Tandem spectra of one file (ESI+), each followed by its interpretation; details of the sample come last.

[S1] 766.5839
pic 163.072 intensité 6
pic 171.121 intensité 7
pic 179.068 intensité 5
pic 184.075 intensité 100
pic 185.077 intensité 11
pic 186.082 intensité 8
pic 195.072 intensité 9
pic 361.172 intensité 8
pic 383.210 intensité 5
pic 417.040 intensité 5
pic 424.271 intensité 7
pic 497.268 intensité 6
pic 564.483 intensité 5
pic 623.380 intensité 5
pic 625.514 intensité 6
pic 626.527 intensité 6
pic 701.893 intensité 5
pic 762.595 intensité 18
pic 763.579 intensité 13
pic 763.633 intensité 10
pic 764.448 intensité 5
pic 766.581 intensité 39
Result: Lipid: PC O-36:5 (C44H80NO7P, [M+H]+). tR 7.9 min.
Annotated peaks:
- 766.581 = precursor
- 626.527 = C37H73NO4P+
- 497.268 = C26H42O7P+

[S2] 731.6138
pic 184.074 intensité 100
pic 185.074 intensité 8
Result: SM 36:1;O2, C41H83N2O6P, [M+H]+; sphingomyelin by its class-specific fragments. tR 7.8 min.
Annotated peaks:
- 184.074 = C5H15NO4P+

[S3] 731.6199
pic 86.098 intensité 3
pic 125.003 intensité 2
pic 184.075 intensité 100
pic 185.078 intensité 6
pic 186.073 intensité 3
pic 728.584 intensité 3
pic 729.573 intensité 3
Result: The ion is C41H84N2O6P+. Likely class: Sphingolipids. Estimated probability 1.00. tR 7.7 min.

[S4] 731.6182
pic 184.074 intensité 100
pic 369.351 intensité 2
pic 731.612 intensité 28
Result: The ion is C41H84N2O6P+. Likely class: Sphingolipids. Estimated probability 1.00. tR 7.8 min.
Annotated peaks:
- 731.612 = precursor
- 184.074 = C5H15NO4P+

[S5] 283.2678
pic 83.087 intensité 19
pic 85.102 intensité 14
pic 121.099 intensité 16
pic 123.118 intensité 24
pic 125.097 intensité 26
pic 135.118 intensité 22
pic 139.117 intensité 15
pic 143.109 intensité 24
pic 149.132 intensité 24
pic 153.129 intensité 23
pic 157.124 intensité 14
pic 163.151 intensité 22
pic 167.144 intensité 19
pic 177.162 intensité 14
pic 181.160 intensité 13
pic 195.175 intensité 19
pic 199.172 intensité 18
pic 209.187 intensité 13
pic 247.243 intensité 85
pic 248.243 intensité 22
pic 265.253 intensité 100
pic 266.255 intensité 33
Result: The ion is C18H35O2+. Estimated probability 1.00. tR 7.5 min.
Annotated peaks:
- 265.253 = C18H33O+ loss of H2O
- 247.243 = C18H31+ loss of 2 H2O
- 199.172 = C12H23O2+ loss of C6H12
- 195.175 = C13H23O+ loss of C5H12O
- 181.160 = C12H21O+
- 167.144 = C11H19O+
- 157.124 = C9H17O2+
- 153.129 = C10H17O+
- 149.132 = C11H17+
- 135.118 = C10H15+
- 125.097 = C8H13O+
- 123.118 = C9H15+
- 85.102 = C6H13+
- 83.087 = C6H11+

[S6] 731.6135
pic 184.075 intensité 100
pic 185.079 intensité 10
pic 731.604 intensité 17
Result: SM 36:1;O2, C41H83N2O6P, [M+H]+; sphingomyelin by its class-specific fragments. Sum composition; the individual chains are not resolved. tR 8.0 min.

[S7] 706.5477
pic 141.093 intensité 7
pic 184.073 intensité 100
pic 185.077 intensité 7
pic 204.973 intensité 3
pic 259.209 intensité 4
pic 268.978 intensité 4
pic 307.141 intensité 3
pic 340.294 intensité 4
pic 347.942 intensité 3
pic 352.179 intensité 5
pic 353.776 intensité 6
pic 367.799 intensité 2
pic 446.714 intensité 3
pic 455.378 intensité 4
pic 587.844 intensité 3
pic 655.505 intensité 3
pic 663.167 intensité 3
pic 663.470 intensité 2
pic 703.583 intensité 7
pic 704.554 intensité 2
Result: C38H77NO8P+; most likely C38H76NO8P as [M+H]+. No structure assigned. Likely class: Glycerophospholipids. Estimated probability 0.94. tR 7.8 min.
Annotated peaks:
- 455.378 = C27H51O5+
- 259.209 = C18H27O+
- 184.073 = C5H15NO4P+
- 141.093 = C8H13O2+

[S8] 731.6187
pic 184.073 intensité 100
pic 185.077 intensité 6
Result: The ion is C41H84N2O6P+. Likely class: Sphingolipids. Estimated probability 1.00. tR 7.8 min.
Annotated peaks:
- 184.073 = C5H15NO4P+

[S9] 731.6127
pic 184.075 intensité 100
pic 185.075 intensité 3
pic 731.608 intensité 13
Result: [M+H]+ of SM 36:1;O2, C41H83N2O6P (rule-based lipid annotation). tR 7.9 min.

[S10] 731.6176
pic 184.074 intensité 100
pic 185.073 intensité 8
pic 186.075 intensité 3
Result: The ion is C41H84N2O6P+. Likely class: Sphingolipids. Estimated probability 1.00. tR 7.6 min.
Annotated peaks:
- 184.074 = C5H15NO4P+

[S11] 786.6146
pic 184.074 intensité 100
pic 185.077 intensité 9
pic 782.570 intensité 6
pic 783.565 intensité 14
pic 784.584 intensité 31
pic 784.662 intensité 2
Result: The ion is C44H85NO8P+. Likely class: Glycerophospholipids. Estimated probability 1.00. tR 8.1 min.
Annotated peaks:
- 184.074 = C5H15NO4P+

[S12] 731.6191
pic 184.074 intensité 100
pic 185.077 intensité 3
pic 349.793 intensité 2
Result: The ion is C41H84N2O6P+. Likely class: Sphingolipids. Estimated probability 1.00. tR 7.6 min.
Annotated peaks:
- 184.074 = C5H15NO4P+

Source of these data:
Source: Homo sapiens
MS platform: maXis
Preparation in this study: Extraction followed a lab SOP for saliva extraction; LC-MS/MS on a maXis instrument.
Study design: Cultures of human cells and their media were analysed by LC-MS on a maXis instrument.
Method: maXis
Material: cell culture
Study: Human cell cultures
Accession: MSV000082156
